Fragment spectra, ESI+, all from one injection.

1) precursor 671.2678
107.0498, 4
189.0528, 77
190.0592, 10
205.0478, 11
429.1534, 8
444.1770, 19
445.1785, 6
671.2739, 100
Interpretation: Ion C33H44NaO13+, likely [M+Na]+ of C33H44O13; structure open. Retention time: 733 s.
Peaks: 107.0498 C7H7O+; 189.0528 C9H10NaO3+; 205.0478 C9H10NaO4+; 429.1534 C21H26NaO8+; 444.1770 C22H29NaO8+•; 671.2739 precursor

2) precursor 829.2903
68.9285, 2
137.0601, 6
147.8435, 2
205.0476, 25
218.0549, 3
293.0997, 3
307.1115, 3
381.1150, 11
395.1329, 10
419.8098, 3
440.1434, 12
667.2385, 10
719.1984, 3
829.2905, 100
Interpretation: Ion C39H50NaO18+, likely [M+Na]+ of C39H50O18; structure open. Likely class: Lignan glycosides. Retention time: 721 s.
Peaks: 137.0601 C8H9O2+; 205.0476 C9H10NaO4+; 307.1115 C21H16NaO+; 381.1150 C25H17O4+; 395.1329 C17H24NaO9+; 440.1434 C31H20O3+•; 667.2385 C33H40NaO13+; 829.2905 precursor
Candidates for C39H50O18 [M+Na]+, with the chance of each: 0.19 COc1cc(C2OCC3C(c4cc(OC)c(OC(CO)C(O)c5cc(OC)c(OC6OC(CO)C(O)C(O)C6O)c(OC)c5)c(OC)c4)OCC23)cc(OC)c1O; 0.07 COc1cc(C2OCC3C(c4cc(OC)c(OC(CO)C(O)c5ccc(OC)c(OC6OC(CO)C(O)C(O)C6O)c5OC)c(OC)c4)OCC23)cc(OC)c1O (in silico); 0.74 none of these

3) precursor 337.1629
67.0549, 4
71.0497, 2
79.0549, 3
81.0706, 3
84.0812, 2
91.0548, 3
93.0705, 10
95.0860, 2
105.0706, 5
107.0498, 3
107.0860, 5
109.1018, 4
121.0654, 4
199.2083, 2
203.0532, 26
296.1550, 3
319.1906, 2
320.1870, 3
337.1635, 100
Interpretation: Ion C16H26NaO6+, likely [M+Na]+ of C16H26O6; structure open. Retention time: 746 s.
Peaks: 67.0549 C5H7+; 71.0497 C4H7O+; 79.0549 C6H7+; 81.0706 C6H9+; 91.0548 C7H7+; 93.0705 C7H9+; 95.0860 C7H11+; 105.0706 C8H9+; 107.0498 C7H7O+; 107.0860 C8H11+; 109.1018 C8H13+; 121.0654 C8H9O+; 203.0532 C6H12NaO6+; 337.1635 precursor

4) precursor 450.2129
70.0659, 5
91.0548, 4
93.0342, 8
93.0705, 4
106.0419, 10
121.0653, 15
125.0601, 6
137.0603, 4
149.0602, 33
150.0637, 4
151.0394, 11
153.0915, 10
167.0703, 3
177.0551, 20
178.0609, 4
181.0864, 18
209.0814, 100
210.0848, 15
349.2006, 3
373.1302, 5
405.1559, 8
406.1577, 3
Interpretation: Ion C23H32NO8+, likely [M+NH4]+ of C23H28O8; structure open. Retention time: 717 s.
Peaks: 93.0342 C6H5O+; 106.0419 C7H6O+•; 121.0653 C8H9O+; 125.0601 C7H9O2+; 149.0602 C9H9O2+; 151.0394 C8H7O3+; 153.0915 C9H13O2+; 177.0551 C10H9O3+; 181.0864 C10H13O3+; 209.0814 C11H13O4+; 373.1302 C20H21O7+; 405.1559 C21H25O8+

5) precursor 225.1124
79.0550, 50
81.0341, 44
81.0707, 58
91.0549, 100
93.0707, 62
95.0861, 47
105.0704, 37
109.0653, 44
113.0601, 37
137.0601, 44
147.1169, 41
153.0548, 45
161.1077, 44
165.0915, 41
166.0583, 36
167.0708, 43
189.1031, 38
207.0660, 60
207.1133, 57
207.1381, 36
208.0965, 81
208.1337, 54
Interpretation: Ion formula C12H17O4+; adduct and structure open. Retention time: 709 s.
Peaks: 79.0550 C6H7+; 81.0341 C5H5O+; 81.0707 C6H9+; 91.0549 C7H7+; 93.0707 C7H9+; 95.0861 C7H11+; 105.0704 C8H9+; 109.0653 C7H9O+; 113.0601 C6H9O2+; 137.0601 C8H9O2+; 147.1169 C11H15+; 153.0548 C8H9O3+; 165.0915 C10H13O2+; 167.0708 C9H11O3+

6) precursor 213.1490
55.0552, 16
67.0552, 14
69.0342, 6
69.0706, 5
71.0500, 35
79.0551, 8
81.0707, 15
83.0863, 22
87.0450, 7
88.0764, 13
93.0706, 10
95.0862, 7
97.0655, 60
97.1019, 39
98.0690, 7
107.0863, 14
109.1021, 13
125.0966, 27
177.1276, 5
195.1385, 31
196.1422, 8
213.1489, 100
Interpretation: Ion formula C12H21O3+; adduct and structure open. Retention time: 697 s.
Peaks: 55.0552 C4H7+; 67.0552 C5H7+; 69.0342 C4H5O+; 69.0706 C5H9+; 71.0500 C4H7O+; 79.0551 C6H7+; 81.0707 C6H9+; 83.0863 C6H11+; 87.0450 C4H7O2+; 93.0706 C7H9+; 95.0862 C7H11+; 97.0655 C6H9O+; 97.1019 C7H13+; 107.0863 C8H11+; 109.1021 C8H13+; 125.0966 C8H13O+; 177.1276 C12H17O+; 195.1385 C12H19O2+; 213.1489 precursor

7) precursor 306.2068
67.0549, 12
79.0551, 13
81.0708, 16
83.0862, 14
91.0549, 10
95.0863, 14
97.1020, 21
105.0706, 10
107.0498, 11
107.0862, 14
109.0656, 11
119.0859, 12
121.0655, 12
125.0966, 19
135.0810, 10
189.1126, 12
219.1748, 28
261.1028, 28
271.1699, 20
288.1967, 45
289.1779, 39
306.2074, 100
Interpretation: Ion formula C18H28NO3+; adduct and structure open. Retention time: 724 s.
Peaks: 67.0549 C5H7+; 79.0551 C6H7+; 81.0708 C6H9+; 83.0862 C6H11+; 91.0549 C7H7+; 95.0863 C7H11+; 97.1020 C7H13+; 105.0706 C8H9+; 107.0498 C7H7O+; 107.0862 C8H11+; 109.0656 C7H9O+; 119.0859 C9H11+; 121.0655 C8H9O+; 125.0966 C8H13O+; 135.0810 C9H11O+; 219.1748 C15H23O+; 271.1699 C18H23O2+; 288.1967 C18H26NO2+; 306.2074 precursor

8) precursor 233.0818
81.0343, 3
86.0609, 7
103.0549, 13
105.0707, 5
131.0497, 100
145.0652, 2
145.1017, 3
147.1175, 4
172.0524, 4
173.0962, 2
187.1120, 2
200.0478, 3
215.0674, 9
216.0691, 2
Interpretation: Ion formula C13H13O4+; adduct and structure open. Retention time: 698 s.
Peaks: 103.0549 C8H7+; 105.0707 C8H9+; 131.0497 C9H7O+

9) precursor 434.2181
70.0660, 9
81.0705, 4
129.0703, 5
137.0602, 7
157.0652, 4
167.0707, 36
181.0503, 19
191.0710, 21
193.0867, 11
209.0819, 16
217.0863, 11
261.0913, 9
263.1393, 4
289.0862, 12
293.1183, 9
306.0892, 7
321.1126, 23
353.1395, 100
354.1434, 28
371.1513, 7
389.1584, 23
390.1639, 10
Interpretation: Ion C23H32NO7+, likely [M+NH4]+ of C23H28O7; structure open. Retention time: 745 s.
Peaks: 129.0703 C10H9+; 137.0602 C8H9O2+; 167.0707 C9H11O3+; 181.0503 C9H9O4+; 191.0710 C11H11O3+; 193.0867 C11H13O3+; 209.0819 C11H13O4+; 217.0863 C13H13O3+; 353.1395 C21H21O5+; 371.1513 C21H23O6+

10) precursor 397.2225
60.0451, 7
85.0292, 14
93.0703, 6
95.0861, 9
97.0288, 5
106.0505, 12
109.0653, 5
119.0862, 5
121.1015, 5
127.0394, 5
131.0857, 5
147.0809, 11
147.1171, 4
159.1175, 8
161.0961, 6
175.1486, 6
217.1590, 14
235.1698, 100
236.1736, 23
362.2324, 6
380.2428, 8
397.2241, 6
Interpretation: Ion C21H33O7+, likely [M+H]+ of C21H32O7; structure open. Retention time: 732 s.
Peaks: 85.0292 C4H5O2+; 93.0703 C7H9+; 95.0861 C7H11+; 97.0288 C5H5O2+; 109.0653 C7H9O+; 119.0862 C9H11+; 121.1015 C9H13+; 127.0394 C6H7O3+; 131.0857 C10H11+; 147.0809 C10H11O+; 147.1171 C11H15+; 159.1175 C12H15+; 161.0961 C11H13O+; 175.1486 C13H19+; 217.1590 C15H21O+; 235.1698 C15H23O2+; 397.2241 precursor

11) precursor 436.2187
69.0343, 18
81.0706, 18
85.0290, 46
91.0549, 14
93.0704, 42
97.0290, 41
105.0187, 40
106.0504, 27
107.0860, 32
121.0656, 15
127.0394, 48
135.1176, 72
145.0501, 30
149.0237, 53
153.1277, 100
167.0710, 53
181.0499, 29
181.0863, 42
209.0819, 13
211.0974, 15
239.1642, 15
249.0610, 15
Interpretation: Ion formula C19H34NO10+; adduct and structure open. Retention time: 721 s.
Peaks: 69.0343 C4H5O+; 81.0706 C6H9+; 85.0290 C4H5O2+; 91.0549 C7H7+; 93.0704 C7H9+; 97.0290 C5H5O2+; 105.0187 C3H5O4+; 107.0860 C8H11+; 121.0656 C8H9O+; 127.0394 C6H7O3+; 135.1176 C10H15+; 145.0501 C6H9O4+; 149.0237 C8H5O3+; 153.1277 C10H17O+; 167.0710 C9H11O3+; 181.0499 C9H9O4+; 181.0863 C10H13O3+; 209.0819 C11H13O4+; 211.0974 C11H15O4+; 249.0610 C9H13O8+

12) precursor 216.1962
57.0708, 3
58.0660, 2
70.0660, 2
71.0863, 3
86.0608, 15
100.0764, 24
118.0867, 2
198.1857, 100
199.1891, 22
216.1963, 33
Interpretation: Ion C12H26NO2+, likely [M+H]+ of C12H25NO2; structure open. Retention time: 727 s.
Peaks: 86.0608 C4H8NO+; 100.0764 C5H10NO+; 198.1857 C12H24NO+; 216.1963 precursor

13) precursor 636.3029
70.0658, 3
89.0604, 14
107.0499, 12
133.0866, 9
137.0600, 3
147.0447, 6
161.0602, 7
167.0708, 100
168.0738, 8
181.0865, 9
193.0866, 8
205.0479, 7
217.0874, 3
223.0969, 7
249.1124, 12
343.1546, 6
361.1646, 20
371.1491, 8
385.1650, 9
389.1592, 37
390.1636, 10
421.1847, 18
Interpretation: Ion C32H46NO12+, likely [M+NH4]+ of C32H42O12; structure open. Retention time: 743 s.
Peaks: 89.0604 C4H9O2+; 107.0499 C7H7O+; 133.0866 C6H13O3+; 147.0447 C9H7O2+; 161.0602 C10H9O2+; 167.0708 C9H11O3+; 181.0865 C10H13O3+; 193.0866 C11H13O3+; 223.0969 C12H15O4+
Candidates for C32H42O12 [M+NH4]+, with the chance of each: 0.10 COc1cc(C(O)C(CO)Oc2c(OC)cc(CC(CO)C(CO)Cc3cc(OC)c(O)c(OC)c3)cc2OC)ccc1O (in silico); 0.90 none of these

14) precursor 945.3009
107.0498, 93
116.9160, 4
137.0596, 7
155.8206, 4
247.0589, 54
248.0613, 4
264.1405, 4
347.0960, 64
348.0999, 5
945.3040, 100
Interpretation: No annotation. Retention time: 740 s.

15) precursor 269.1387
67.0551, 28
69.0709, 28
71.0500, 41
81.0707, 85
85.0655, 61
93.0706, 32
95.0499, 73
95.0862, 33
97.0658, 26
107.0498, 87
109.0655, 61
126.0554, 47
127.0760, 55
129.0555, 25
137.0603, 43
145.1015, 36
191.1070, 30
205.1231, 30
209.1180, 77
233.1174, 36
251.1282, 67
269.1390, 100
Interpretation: Ion formula C14H21O5+; adduct and structure open. Retention time: 699 s.
Peaks: 67.0551 C5H7+; 69.0709 C5H9+; 71.0500 C4H7O+; 81.0707 C6H9+; 85.0655 C5H9O+; 93.0706 C7H9+; 95.0499 C6H7O+; 95.0862 C7H11+; 97.0658 C6H9O+; 107.0498 C7H7O+; 109.0655 C7H9O+; 127.0760 C7H11O2+; 129.0555 C6H9O3+; 137.0603 C8H9O2+; 145.1015 C11H13+; 191.1070 C12H15O2+; 205.1231 C13H17O2+; 209.1180 C12H17O3+; 251.1282 C14H19O4+; 269.1390 precursor

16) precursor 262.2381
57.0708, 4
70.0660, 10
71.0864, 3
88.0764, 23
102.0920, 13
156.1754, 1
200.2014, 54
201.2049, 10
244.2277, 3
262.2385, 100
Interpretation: Ion formula C14H32NO3+; adduct and structure open. Likely class: Organonitrogen compounds. Retention time: 729 s.
Peaks: 57.0708 C4H9+; 70.0660 C4H8N+; 71.0864 C5H11+; 88.0764 C4H10NO+; 102.0920 C5H12NO+; 200.2014 C12H26NO+; 244.2277 C14H30NO2+; 262.2385 precursor

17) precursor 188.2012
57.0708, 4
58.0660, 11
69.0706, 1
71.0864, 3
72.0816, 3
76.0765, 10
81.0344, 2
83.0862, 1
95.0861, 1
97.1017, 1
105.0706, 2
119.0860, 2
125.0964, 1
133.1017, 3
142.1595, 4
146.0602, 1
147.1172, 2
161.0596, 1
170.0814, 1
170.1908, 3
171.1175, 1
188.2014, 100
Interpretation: Ion C11H26NO+, likely [M+H]+ of C11H25NO; structure open. Retention time: 721 s.
Peaks: 57.0708 C4H9+; 58.0660 C3H8N+; 69.0706 C5H9+; 71.0864 C5H11+; 72.0816 C4H10N+; 76.0765 C3H10NO+; 83.0862 C6H11+; 95.0861 C7H11+; 97.1017 C7H13+; 142.1595 C9H20N+; 170.1908 C11H24N+; 188.2014 precursor

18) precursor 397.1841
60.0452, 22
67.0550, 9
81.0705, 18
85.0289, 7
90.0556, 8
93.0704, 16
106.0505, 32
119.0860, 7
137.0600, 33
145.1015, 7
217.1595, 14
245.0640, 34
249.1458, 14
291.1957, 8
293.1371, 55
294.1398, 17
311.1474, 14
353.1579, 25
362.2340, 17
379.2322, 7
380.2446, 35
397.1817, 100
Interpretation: Ion C18H30NaO8+, likely [M+Na]+ of C18H30O8; structure open. Retention time: 718 s.
Peaks: 67.0550 C5H7+; 81.0705 C6H9+; 85.0289 C4H5O2+; 93.0704 C7H9+; 119.0860 C9H11+; 137.0600 C8H9O2+; 145.1015 C11H13+; 217.1595 C15H21O+; 245.0640 C8H14NaO7+; 293.1371 C14H22NaO5+; 311.1474 C14H24NaO6+; 353.1579 C16H26NaO7+; 397.1817 precursor

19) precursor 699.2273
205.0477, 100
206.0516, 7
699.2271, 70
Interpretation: No annotation. Retention time: 702 s.

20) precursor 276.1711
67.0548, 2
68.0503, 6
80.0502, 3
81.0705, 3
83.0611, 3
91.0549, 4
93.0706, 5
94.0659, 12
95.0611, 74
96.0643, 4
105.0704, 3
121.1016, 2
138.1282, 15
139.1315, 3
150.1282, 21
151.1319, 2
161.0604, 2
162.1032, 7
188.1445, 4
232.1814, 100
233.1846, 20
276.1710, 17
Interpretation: Ion formula C15H22N3O2+; adduct and structure open. Retention time: 717 s.
Peaks: 68.0503 C4H6N+; 91.0549 C7H7+; 93.0706 C7H9+; 94.0659 C6H8N+; 95.0611 C5H7N2+; 138.1282 C9H16N+; 150.1282 C10H16N+; 162.1032 C9H12N3+; 188.1445 C13H18N+; 232.1814 C14H22N3+; 276.1710 precursor
Candidates for C15H21N3O2 [M+H]+, with the chance of each: 0.12 CCCCCc1cccn1C(Cc1cnc[nH]1)C(=O)O (in silico); 0.88 none of these

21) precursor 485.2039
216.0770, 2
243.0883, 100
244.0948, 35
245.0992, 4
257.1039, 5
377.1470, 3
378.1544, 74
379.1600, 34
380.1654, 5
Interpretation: Unassigned. Retention time: 729 s.

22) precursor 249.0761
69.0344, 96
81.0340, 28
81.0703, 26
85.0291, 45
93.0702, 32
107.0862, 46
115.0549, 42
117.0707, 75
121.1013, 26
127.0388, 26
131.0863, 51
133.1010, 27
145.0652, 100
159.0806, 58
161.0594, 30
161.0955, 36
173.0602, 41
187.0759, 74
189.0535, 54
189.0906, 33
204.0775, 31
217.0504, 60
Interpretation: Ion formula C13H13O5+; adduct and structure open. Retention time: 728 s.
Peaks: 69.0344 C4H5O+; 81.0340 C5H5O+; 81.0703 C6H9+; 85.0291 C4H5O2+; 93.0702 C7H9+; 115.0549 C9H7+; 117.0707 C9H9+; 127.0388 C6H7O3+; 131.0863 C10H11+; 133.1010 C10H13+; 145.0652 C10H9O+; 159.0806 C11H11O+; 173.0602 C11H9O2+; 187.0759 C12H11O2+; 217.0504 C12H9O4+

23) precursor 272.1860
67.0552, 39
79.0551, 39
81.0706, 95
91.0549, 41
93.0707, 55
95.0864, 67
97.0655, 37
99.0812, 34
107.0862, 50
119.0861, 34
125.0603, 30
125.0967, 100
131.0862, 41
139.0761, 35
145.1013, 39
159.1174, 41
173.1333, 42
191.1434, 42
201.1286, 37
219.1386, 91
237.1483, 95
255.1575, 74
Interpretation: Ion C14H26NO4+, likely [M+NH4]+ of C14H22O4; structure open. Retention time: 711 s.
Peaks: 67.0552 C5H7+; 79.0551 C6H7+; 81.0706 C6H9+; 91.0549 C7H7+; 93.0707 C7H9+; 95.0864 C7H11+; 97.0655 C6H9O+; 99.0812 C6H11O+; 107.0862 C8H11+; 119.0861 C9H11+; 125.0603 C7H9O2+; 125.0967 C8H13O+; 131.0862 C10H11+; 139.0761 C8H11O2+; 145.1013 C11H13+; 159.1174 C12H15+; 173.1333 C13H17+; 191.1434 C13H19O+; 201.1286 C14H17O+; 219.1386 C14H19O2+

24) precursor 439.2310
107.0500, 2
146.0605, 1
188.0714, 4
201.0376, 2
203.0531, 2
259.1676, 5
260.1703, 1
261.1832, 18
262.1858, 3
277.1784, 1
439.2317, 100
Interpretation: Ion C21H36NaO8+, likely [M+Na]+ of C21H36O8; structure open. Retention time: 714 s.
Peaks: 107.0500 C7H7O+; 201.0376 C6H10NaO6+; 203.0531 C6H12NaO6+; 259.1676 C15H24NaO2+; 261.1832 C15H26NaO2+; 277.1784 C15H26NaO3+; 439.2317 precursor

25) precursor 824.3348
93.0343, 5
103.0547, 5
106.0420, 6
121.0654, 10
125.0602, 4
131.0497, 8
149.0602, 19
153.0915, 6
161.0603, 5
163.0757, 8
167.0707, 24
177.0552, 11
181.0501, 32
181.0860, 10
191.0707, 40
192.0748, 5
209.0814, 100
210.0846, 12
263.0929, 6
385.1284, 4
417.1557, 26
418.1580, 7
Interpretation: Ion C39H54NO18+, likely [M+NH4]+ of C39H50O18; structure open. Retention time: 719 s.
Peaks: 93.0343 C6H5O+; 103.0547 C8H7+; 121.0654 C8H9O+; 131.0497 C9H7O+; 149.0602 C9H9O2+; 153.0915 C9H13O2+; 161.0603 C10H9O2+; 163.0757 C10H11O2+; 167.0707 C9H11O3+; 177.0552 C10H9O3+; 181.0501 C9H9O4+; 181.0860 C10H13O3+; 191.0707 C11H11O3+; 209.0814 C11H13O4+; 263.0929 C14H15O5+; 417.1557 C22H25O8+
Candidates for C39H50O18 [M+NH4]+, with the chance of each: 0.09 COc1cc(C2OCC3C(c4cc(OC)c(OC(CO)C(O)c5cc(OC)c(OC6OC(CO)C(O)C(O)C6O)c(OC)c5)c(OC)c4)OCC23)cc(OC)c1O; 0.07 COc1cc(C(O)C(CO)Oc2c(OC)cc(C3OCC4C(c5cc(OC)c(OC6OC(CO)C(O)C(O)C6O)c(OC)c5)OCC34)cc2OC)cc(OC)c1O; 0.84 none of these

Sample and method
Organism or sample type: Cyrtopodium glutiniferum
MS platform: Q Exactive Plus
Preparation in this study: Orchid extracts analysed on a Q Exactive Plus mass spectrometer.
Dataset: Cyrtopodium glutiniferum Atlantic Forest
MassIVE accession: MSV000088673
